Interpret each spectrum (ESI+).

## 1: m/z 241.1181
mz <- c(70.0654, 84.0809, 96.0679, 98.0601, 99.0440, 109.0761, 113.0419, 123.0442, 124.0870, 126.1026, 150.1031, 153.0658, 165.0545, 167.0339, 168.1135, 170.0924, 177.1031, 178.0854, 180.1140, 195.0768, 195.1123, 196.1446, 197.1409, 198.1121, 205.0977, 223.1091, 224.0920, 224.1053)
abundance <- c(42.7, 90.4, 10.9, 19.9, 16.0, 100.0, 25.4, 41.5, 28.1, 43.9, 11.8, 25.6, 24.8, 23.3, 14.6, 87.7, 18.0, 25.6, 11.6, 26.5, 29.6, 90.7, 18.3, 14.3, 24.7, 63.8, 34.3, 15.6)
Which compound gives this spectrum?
The ion is C11H17N2O4+. RT 0.8 min.
Annotated peaks: 70.0654: C4H8N+; 84.0809: C5H10N+; 98.0601: C5H8NO+; 99.0440: C5H7O2+; 109.0761: C6H9N2+; 123.0442: C7H7O2+; 150.1031: C10H14O+•; 153.0658: C7H9N2O2+ loss of C4H8O2; 165.0545: C9H9O3+ loss of C2H8N2O; 167.0339: C8H7O4+ loss of C3H10N2; 177.1031: C10H13N2O+ loss of CH2O2 + H2O; 178.0854: C10H12NO2+ loss of CH5NO2; 195.0768: C9H11N2O3+ loss of C2H6O; 195.1123: C10H15N2O2+ loss of CH2O2; 198.1121: C10H16NO3+ loss of HNCO; 205.0977: C11H13N2O2+ loss of 2 H2O; 224.0920: C11H14NO4+ loss of NH3

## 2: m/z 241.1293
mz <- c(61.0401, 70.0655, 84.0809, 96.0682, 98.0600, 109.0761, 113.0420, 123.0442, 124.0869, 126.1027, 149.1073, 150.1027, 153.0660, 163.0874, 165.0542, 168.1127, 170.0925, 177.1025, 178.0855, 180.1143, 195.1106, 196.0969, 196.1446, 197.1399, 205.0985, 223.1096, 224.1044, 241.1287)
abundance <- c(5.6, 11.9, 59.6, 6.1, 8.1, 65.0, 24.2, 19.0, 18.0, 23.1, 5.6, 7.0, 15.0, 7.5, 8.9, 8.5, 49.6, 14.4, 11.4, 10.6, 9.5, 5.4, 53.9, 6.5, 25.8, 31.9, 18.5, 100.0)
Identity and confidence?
Anserine, Cn1cncc1CC(NC(=O)CCN)C(=O)O or a close isomer (C10H16N4O3, [M+H]+). RT 0.9 min.
Annotated peaks: 70.0655: C4H8N+; 84.0809: C5H10N+; 98.0600: C5H8NO+; 109.0761: C6H9N2+; 123.0442: C7H7O2+; 124.0869: C6H10N3+; 126.1027: C6H12N3+; 149.1073: C9H13N2+ loss of CH4N2O3; 150.1027: C8H12N3+ loss of C2H5NO3; 153.0660: C7H9N2O2+ loss of C3H8N2O; 163.0874: C9H11N2O+ loss of CH6N2O2; 168.1127: C8H14N3O+ loss of C2H3NO2; 170.0925: C7H12N3O2+ loss of C3H5NO; 197.1399: C9H17N4O+ loss of CO2; 241.1287: precursor
Ranked candidates for C10H16N4O3 [M+H]+: Anserine, Cn1cncc1CC(NC(=O)CCN)C(=O)O (33%); Balenine, Cn1cnc(CC(NC(=O)CCN)C(=O)O)c1 (4%); other (63%)

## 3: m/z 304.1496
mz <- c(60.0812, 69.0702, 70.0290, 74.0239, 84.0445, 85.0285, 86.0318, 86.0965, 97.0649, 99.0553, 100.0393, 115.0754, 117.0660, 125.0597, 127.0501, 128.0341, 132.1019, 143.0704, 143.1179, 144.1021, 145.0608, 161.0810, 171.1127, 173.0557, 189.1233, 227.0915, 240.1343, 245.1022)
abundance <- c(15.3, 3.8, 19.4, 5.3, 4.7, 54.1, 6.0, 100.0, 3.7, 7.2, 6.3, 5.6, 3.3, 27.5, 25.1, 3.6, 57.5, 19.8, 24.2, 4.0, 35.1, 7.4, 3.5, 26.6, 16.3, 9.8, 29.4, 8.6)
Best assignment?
C12H22N3O6+; most likely C12H21N3O6 as [M+H]+. No structure assigned. RT 0.8 min.
Annotated peaks: 60.0812: C3H10N+; 70.0290: C3H4NO+; 74.0239: C2H4NO2+; 84.0445: C4H6NO+; 85.0285: C4H5O2+; 86.0965: C5H12N+; 99.0553: C4H7N2O+; 100.0393: C4H6NO2+; 115.0754: C6H11O2+; 125.0597: C7H9O2+; 127.0501: C5H7N2O2+; 132.1019: C6H14NO2+; 143.0704: C7H11O3+; 143.1179: C7H15N2O+; 144.1021: C7H14NO2+; 145.0608: C5H9N2O3+; 161.0810: C7H13O4+; 173.0557: C6H9N2O4+; 189.1233: C8H17N2O3+; 227.0915: C11H15O5+ loss of CH7N3O; 240.1343: C11H18N3O3+ loss of CH2O2 + H2O; 245.1022: C11H17O6+ loss of CH5N3

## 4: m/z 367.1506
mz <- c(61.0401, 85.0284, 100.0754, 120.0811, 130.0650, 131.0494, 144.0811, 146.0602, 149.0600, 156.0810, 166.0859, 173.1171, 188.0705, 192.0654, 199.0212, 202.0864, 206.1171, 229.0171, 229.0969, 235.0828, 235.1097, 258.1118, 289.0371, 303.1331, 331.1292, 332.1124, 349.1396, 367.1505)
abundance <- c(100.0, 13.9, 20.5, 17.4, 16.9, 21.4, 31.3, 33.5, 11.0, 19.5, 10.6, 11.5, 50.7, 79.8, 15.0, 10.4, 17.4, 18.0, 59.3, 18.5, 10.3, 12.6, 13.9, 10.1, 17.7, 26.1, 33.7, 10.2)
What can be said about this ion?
C17H23N2O7+; most likely C17H22N2O7 as [M+H]+. No structure assigned. RT 1.0 min.
Annotated peaks: 85.0284: C4H5O2+; 100.0754: C5H10NO+; 120.0811: C8H10N+; 130.0650: C9H8N+; 131.0494: C9H7O+; 144.0811: C10H10N+; 146.0602: C9H8NO+; 149.0600: C9H9O2+; 156.0810: C11H10N+; 166.0859: C9H12NO2+; 173.1171: C9H17O3+; 188.0705: C11H10NO2+; 192.0654: C10H10NO3+; 202.0864: C12H12NO2+; 206.1171: C12H16NO2+; 229.0969: C13H13N2O2+; 235.0828: C12H13NO4+•; 258.1118: C15H16NO3+; 303.1331: C16H19N2O4+ loss of CH2O2 + H2O; 331.1292: C17H19N2O5+ loss of 2 H2O; 332.1124: C17H18NO6+ loss of H2O + NH3; 349.1396: C17H21N2O6+ loss of H2O; 367.1505: precursor

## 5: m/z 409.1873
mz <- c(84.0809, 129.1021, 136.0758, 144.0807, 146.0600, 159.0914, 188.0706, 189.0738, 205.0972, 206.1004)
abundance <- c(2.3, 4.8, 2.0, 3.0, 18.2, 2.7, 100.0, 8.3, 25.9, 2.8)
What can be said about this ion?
The ion is C22H25N4O4+. Class: Indoles and derivatives. RT 0.8 min.
Annotated peaks: 129.1021: C6H13N2O+; 146.0600: C9H8NO+; 188.0706: C11H10NO2+; 205.0972: C11H13N2O2+
Ranked candidates for C11H12N2O2 [2M+H]+: Tryptophan, NC(Cc1c[nH]c2ccccc12)C(=O)O (30%); other (70%)

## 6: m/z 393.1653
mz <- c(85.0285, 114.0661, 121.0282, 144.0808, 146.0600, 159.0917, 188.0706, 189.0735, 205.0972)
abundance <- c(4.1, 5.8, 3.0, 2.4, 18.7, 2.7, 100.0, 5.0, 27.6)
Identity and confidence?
Unassigned. RT 0.8 min.

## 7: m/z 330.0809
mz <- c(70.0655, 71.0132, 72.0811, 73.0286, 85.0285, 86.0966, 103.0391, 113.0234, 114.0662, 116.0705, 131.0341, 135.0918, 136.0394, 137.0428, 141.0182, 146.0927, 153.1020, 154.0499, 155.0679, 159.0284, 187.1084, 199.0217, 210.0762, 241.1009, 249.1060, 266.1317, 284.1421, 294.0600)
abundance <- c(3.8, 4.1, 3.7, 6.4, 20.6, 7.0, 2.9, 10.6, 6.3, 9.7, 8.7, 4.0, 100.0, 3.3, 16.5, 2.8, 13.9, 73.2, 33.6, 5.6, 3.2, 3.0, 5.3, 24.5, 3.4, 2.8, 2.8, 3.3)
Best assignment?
C13H16NO9+; most likely C13H15NO9 as [M+H]+. No structure assigned. Class: Organooxygen compounds. RT 0.7 min.
Annotated peaks: 71.0132: C3H3O2+; 73.0286: C3H5O2+; 85.0285: C4H5O2+; 86.0966: C5H12N+; 113.0234: C5H5O3+; 116.0705: C5H10NO2+; 131.0341: C5H7O4+; 136.0394: C7H6NO2+; 141.0182: C6H5O4+; 154.0499: C7H8NO3+; 159.0284: C6H7O5+; 210.0762: C10H12NO4+

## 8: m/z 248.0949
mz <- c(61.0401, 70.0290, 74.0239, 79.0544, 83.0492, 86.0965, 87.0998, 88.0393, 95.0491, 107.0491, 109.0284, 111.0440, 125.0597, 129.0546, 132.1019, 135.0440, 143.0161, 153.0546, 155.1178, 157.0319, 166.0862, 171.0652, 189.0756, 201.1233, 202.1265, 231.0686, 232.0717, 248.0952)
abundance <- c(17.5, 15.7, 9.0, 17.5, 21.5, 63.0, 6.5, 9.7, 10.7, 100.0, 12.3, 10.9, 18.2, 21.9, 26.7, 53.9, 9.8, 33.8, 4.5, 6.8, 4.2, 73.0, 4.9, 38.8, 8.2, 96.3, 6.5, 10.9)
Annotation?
The ion is C10H18NO4S+. RT 0.7 min.
Annotated peaks: 79.0544: C6H7+; 83.0492: C5H7O+; 95.0491: C6H7O+; 107.0491: C7H7O+; 109.0284: C6H5O2+; 111.0440: C6H7O2+; 125.0597: C7H9O2+; 129.0546: C6H9O3+; 135.0440: C8H7O2+; 143.0161: C6H7O2S+; 153.0546: C8H9O3+ loss of C2H9NOS; 157.0319: C7H9O2S+ loss of C3H9NO2; 166.0862: C9H12NO2+ loss of CH6O2S; 171.0652: C8H11O4+ loss of C2H7NS; 231.0686: C10H15O4S+ loss of NH3; 248.0952: precursor

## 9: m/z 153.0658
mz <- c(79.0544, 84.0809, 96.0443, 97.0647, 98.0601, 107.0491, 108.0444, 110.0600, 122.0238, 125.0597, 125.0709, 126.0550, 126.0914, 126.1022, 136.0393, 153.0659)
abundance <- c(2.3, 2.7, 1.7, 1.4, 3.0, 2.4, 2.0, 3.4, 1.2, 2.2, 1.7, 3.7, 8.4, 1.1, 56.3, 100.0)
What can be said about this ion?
The ion is C7H9N2O2+. Class: Pyridines and derivatives. RT 0.7 min.
Annotated peaks: 79.0544: C6H7+ loss of CH2N2O2; 98.0601: C5H8NO+ loss of C2HNO; 110.0600: C6H8NO+ loss of HNCO; 126.0550: C6H8NO2+ loss of HCN; 136.0393: C7H6NO2+ loss of NH3; 153.0659: precursor

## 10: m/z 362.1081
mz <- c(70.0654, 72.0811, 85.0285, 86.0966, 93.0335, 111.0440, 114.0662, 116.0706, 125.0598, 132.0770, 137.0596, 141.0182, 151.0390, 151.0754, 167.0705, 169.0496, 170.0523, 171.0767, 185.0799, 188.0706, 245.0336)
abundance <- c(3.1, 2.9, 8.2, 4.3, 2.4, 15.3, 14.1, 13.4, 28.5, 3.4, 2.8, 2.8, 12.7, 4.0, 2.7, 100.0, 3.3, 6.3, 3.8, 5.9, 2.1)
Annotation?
C14H20NO10+; most likely C14H16O10 as [M+NH4]+. No structure assigned. RT 0.9 min.
Annotated peaks: 85.0285: C4H5O2+; 111.0440: C6H7O2+; 125.0598: C7H9O2+; 151.0390: C8H7O3+; 151.0754: C9H11O2+; 169.0496: C8H9O4+; 188.0706: C11H10NO2+
Ranked candidates for C14H16O10 [M+NH4]+: Vanillic acid 4-O-glucuronide, COc1cc(C(=O)O)ccc1OC1OC(C(=O)O)C(O)C(O)C1O (8%); Vanillic acid glucuronide, COc1cc(C(=O)OC2OC(C(=O)O)C(O)C(O)C2O)ccc1O (8%); Isovanillic acid glucuronide, COc1ccc(C(=O)OC2OC(C(=O)O)C(O)C(O)C2O)cc1O (3%); other (81%)

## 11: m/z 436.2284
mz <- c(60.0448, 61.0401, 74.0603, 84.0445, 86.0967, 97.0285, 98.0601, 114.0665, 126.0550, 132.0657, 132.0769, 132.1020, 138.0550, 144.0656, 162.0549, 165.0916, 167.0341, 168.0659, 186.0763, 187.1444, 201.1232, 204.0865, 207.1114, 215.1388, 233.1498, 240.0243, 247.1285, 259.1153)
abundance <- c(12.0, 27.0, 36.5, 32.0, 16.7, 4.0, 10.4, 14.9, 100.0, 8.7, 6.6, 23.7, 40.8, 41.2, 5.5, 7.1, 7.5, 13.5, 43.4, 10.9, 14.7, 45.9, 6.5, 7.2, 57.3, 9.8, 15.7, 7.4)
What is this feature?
C18H34N3O9+; most likely C18H33N3O9 as [M+H]+. No structure assigned. Class: Organooxygen compounds. RT 0.7 min.
Annotated peaks: 60.0448: C2H6NO+; 74.0603: C3H8NO+; 84.0445: C4H6NO+; 86.0967: C5H12N+; 97.0285: C5H5O2+; 98.0601: C5H8NO+; 114.0665: C4H8N3O+; 126.0550: C6H8NO2+; 132.0657: C5H10NO3+; 132.0769: C4H10N3O2+; 132.1020: C6H14NO2+; 138.0550: C7H8NO2+; 144.0656: C6H10NO3+; 162.0549: C9H8NO2+; 165.0916: C10H13O2+; 167.0341: C8H7O4+; 168.0659: C8H10NO3+; 186.0763: C8H12NO4+; 187.1444: C9H19N2O2+; 201.1232: C9H17N2O3+; 204.0865: C8H14NO5+; 215.1388: C10H19N2O3+; 233.1498: C10H21N2O4+; 247.1285: C10H19N2O5+
Ranked candidates for C18H33N3O9 [M+H]+: CC(=O)NC1C(OC(C)C(N)C(=O)NC(CC(C)C)C(=O)O)OC(CO)C(O)C1O (in silico) (10%); CCC(C)C(NC(=O)C(N)C(C)OC1OC(CO)C(O)C(O)C1NC(C)=O)C(=O)O (in silico) (6%); other (84%)

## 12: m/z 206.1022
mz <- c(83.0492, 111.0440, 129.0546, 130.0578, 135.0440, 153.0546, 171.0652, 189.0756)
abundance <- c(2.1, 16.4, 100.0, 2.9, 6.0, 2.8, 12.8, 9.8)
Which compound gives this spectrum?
The ion is C8H16NO5+. RT 0.7 min.
Annotated peaks: 111.0440: C6H7O2+ loss of C2H9NO3; 129.0546: C6H9O3+ loss of C2H7NO2; 135.0440: C8H7O2+ loss of H9NO3; 171.0652: C8H11O4+ loss of H2O + NH3; 189.0756: C8H13O5+ loss of NH3

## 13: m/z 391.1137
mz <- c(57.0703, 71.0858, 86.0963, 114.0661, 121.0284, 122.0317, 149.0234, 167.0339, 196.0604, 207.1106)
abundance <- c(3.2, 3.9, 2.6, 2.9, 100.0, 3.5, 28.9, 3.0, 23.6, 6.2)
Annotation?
The ion is C18H19N2O8+. RT 0.8 min.
Annotated peaks: 121.0284: C7H5O2+; 149.0234: C8H5O3+; 196.0604: C9H10NO4+
Ranked candidates for C9H9NO4 [2M+H]+: m-Hydroxyhippuric acid, O=C(O)CNC(=O)c1cccc(O)c1 (30%); Salicyluric acid, O=C(O)CNC(=O)c1ccccc1O (18%); 4-Hydroxyhippuric acid, O=C(O)CNC(=O)c1ccc(O)cc1 (18%); other (34%)

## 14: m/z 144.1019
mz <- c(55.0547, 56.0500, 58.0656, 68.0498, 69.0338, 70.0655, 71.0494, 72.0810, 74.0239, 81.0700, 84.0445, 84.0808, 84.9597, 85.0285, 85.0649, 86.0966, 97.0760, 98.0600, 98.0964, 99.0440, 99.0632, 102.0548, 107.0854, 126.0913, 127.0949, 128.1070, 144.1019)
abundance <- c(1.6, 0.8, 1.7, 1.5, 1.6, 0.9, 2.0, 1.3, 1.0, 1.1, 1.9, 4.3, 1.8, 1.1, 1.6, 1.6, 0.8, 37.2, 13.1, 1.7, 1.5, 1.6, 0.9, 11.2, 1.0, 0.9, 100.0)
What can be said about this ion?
The ion is C7H14NO2+. RT 0.8 min.
Annotated peaks: 55.0547: C4H7+ loss of C3H7NO2; 58.0656: C3H8N+ loss of C4H6O2; 68.0498: C4H6N+ loss of C3H8O2; 69.0338: C4H5O+ loss of C3H9NO; 71.0494: C4H7O+ loss of C3H7NO; 84.0445: C4H6NO+ loss of C3H8O; 84.0808: C5H10N+ loss of C2H4O2; 85.0649: C5H9O+ loss of C2H5NO; 86.0966: C5H12N+ loss of C2H2O2; 98.0600: C5H8NO+ loss of C2H6O; 98.0964: C6H12N+ loss of CH2O2; 99.0440: C5H7O2+ loss of C2H7N; 102.0548: C4H8NO2+ loss of C3H6; 126.0913: C7H12NO+ loss of H2O; 144.1019: precursor

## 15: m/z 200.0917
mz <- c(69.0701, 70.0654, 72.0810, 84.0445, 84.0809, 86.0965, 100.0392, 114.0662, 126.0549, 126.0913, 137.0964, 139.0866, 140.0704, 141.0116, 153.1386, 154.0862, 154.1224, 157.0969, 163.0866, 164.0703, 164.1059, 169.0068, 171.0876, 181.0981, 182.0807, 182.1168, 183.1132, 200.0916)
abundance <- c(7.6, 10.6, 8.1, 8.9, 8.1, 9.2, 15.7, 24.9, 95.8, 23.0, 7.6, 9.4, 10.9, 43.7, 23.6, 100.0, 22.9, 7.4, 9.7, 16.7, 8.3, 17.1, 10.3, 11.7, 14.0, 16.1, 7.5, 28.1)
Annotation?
The ion is C9H14NO4+. RT 0.8 min.
Annotated peaks: 69.0701: C5H9+; 70.0654: C4H8N+; 72.0810: C4H10N+; 84.0445: C4H6NO+; 84.0809: C5H10N+; 86.0965: C5H12N+; 100.0392: C4H6NO2+; 126.0549: C6H8NO2+ loss of C3H6O2; 126.0913: C7H12NO+ loss of C2H2O3; 140.0704: C7H10NO2+ loss of C2H4O2; 154.0862: C8H12NO2+ loss of CH2O2; 164.0703: C9H10NO2+ loss of 2 H2O; 182.0807: C9H12NO3+ loss of H2O; 200.0916: precursor

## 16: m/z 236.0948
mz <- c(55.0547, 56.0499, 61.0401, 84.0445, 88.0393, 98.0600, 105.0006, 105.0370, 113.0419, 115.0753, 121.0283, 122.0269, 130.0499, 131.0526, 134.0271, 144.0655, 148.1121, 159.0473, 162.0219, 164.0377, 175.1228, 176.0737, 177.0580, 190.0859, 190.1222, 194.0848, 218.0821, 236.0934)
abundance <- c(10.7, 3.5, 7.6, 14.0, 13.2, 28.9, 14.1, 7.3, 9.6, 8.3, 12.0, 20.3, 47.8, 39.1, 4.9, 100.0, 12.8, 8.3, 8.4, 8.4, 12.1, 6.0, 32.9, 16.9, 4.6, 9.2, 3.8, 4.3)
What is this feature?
C9H18NO4S+; most likely C9H17NO4S as [M+H]+. No structure assigned. Class: Carboxylic acids and derivatives. RT 0.8 min.
Annotated peaks: 55.0547: C4H7+; 84.0445: C4H6NO+; 88.0393: C3H6NO2+; 98.0600: C5H8NO+; 105.0006: C3H5O2S+; 105.0370: C4H9OS+; 113.0419: C6H9S+; 115.0753: C6H11O2+; 121.0283: C7H5O2+; 122.0269: C3H8NO2S+; 130.0499: C5H8NO3+; 131.0526: C6H11OS+; 134.0271: C4H8NO2S+; 144.0655: C6H10NO3+ loss of C3H8OS; 159.0473: C7H11O2S+ loss of C2H7NO2; 162.0219: C5H8NO3S+ loss of C4H10O; 164.0377: C5H10NO3S+ loss of C4H8O; 176.0737: C7H14NO2S+ loss of C2H4O2; 177.0580: C7H13O3S+ loss of C2H5NO; 194.0848: C7H16NO3S+ loss of C2H2O; 236.0934: precursor
Ranked candidates for C9H17NO4S [M+H]+: 2-acetamido-3-(4-hydroxybutan-2-ylsulfanyl)propanoic acid, CC(=O)NC(CSC(C)CCO)C(=O)O (12%); CC(=O)NC(CSCC(C)CO)C(=O)O (5%); other (83%)

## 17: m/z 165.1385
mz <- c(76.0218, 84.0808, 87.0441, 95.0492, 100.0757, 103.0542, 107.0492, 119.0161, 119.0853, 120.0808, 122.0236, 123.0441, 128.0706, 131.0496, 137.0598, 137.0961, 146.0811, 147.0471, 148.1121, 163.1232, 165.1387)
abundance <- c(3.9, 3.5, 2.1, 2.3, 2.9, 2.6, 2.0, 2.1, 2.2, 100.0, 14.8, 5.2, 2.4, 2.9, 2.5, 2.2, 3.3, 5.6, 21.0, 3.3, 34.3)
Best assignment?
The ion is C10H17N2+. RT 0.7 min.
Annotated peaks: 120.0808: C8H10N+ loss of C2H7N; 148.1121: C10H14N+ loss of NH3; 165.1387: precursor

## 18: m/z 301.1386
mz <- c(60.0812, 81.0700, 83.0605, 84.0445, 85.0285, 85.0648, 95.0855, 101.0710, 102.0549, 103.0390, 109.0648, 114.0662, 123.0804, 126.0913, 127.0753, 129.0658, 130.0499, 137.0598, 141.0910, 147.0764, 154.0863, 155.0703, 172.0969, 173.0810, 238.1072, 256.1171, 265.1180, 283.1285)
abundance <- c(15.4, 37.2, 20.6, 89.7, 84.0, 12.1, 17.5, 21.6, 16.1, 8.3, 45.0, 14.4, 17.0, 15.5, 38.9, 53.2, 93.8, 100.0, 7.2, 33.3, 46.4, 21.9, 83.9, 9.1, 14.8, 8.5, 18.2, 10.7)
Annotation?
The ion is C13H21N2O6+. Class: Carboxylic acids and derivatives. RT 0.9 min.
Annotated peaks: 60.0812: C3H10N+; 81.0700: C6H9+; 83.0605: C4H7N2+; 84.0445: C4H6NO+; 85.0285: C4H5O2+; 85.0648: C5H9O+; 95.0855: C7H11+; 101.0710: C4H9N2O+; 102.0549: C4H8NO2+; 103.0390: C4H7O3+; 109.0648: C7H9O+; 123.0804: C8H11O+; 126.0913: C7H12NO+; 127.0753: C7H11O2+; 129.0658: C5H9N2O2+; 130.0499: C5H8NO3+; 137.0598: C8H9O2+; 141.0910: C8H13O2+; 147.0764: C5H11N2O3+; 154.0863: C8H12NO2+; 155.0703: C8H11O3+; 172.0969: C8H14NO3+; 173.0810: C8H13O4+; 238.1072: C12H16NO4+ loss of CH5NO2; 256.1171: C12H18NO5+ loss of CH3NO; 265.1180: C13H17N2O4+ loss of 2 H2O; 283.1285: C13H19N2O5+ loss of H2O

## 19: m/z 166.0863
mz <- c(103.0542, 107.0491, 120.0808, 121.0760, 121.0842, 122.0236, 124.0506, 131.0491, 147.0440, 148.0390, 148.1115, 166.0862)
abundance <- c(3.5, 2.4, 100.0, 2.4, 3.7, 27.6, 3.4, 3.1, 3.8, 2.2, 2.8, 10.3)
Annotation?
The ion is C9H12NO2+. RT 0.8 min.
Annotated peaks: 120.0808: C8H10N+ loss of CH2O2; 122.0236: C6H4NO2+ loss of C3H8; 166.0862: precursor

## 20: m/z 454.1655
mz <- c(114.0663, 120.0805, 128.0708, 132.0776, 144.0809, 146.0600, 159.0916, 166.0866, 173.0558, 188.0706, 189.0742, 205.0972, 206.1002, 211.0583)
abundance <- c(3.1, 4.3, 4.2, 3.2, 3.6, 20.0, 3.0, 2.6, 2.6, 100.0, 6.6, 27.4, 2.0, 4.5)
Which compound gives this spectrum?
No confident match or formula. RT 0.9 min.

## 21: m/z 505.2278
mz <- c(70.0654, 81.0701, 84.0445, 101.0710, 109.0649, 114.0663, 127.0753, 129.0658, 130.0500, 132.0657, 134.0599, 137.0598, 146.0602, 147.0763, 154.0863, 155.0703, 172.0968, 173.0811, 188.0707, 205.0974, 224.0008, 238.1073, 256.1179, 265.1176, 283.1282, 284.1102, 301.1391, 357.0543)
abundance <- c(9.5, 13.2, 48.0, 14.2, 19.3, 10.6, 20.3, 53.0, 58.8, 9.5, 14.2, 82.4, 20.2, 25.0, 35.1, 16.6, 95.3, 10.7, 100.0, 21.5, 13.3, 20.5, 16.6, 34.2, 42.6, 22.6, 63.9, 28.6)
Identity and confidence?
C24H33N4O8+; most likely C24H32N4O8 as [M+H]+. No structure assigned. Class: Carboxylic acids and derivatives. RT 0.9 min.
Annotated peaks: 70.0654: C4H8N+; 81.0701: C6H9+; 84.0445: C4H6NO+; 101.0710: C4H9N2O+; 109.0649: C7H9O+; 114.0663: C4H8N3O+; 127.0753: C7H11O2+; 129.0658: C5H9N2O2+; 130.0500: C5H8NO3+; 132.0657: C5H10NO3+; 134.0599: C8H8NO+; 137.0598: C8H9O2+; 146.0602: C9H8NO+; 147.0763: C5H11N2O3+; 154.0863: C8H12NO2+; 155.0703: C8H11O3+; 172.0968: C8H14NO3+; 173.0811: C8H13O4+; 188.0707: C11H10NO2+; 205.0974: C11H13N2O2+; 238.1073: C12H16NO4+; 256.1179: C12H18NO5+; 265.1176: C13H17N2O4+; 283.1282: C13H19N2O5+; 284.1102: C11H16N4O5+•; 301.1391: C13H21N2O6+

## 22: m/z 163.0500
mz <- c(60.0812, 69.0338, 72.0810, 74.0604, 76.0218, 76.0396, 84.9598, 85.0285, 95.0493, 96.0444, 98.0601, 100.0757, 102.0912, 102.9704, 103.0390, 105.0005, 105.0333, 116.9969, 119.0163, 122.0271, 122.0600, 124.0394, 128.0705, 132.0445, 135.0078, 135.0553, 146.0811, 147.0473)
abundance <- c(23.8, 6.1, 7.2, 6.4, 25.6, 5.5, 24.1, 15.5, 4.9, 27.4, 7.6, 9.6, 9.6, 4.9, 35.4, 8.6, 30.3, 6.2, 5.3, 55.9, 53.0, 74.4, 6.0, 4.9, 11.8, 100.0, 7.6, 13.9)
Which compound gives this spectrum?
The ion is C8H7N2O2+. RT 0.9 min.
Annotated peaks: 69.0338: C4H5O+ loss of C4H2N2O; 85.0285: C4H5O2+ loss of C4H2N2; 95.0493: C6H7O+ loss of C2N2O; 96.0444: C5H6NO+ loss of C3HNO; 105.0333: C7H5O+ loss of CH2N2O; 124.0394: C6H6NO2+ loss of C2HN; 135.0553: C7H7N2O+ loss of CO

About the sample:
Species: Homo sapiens
Acquired on: Q Exactive
Method: C18 RP-UHPLC, positive mode, Q Exactive
Material: urine
Title: IIN - Seed Urine Data
Repository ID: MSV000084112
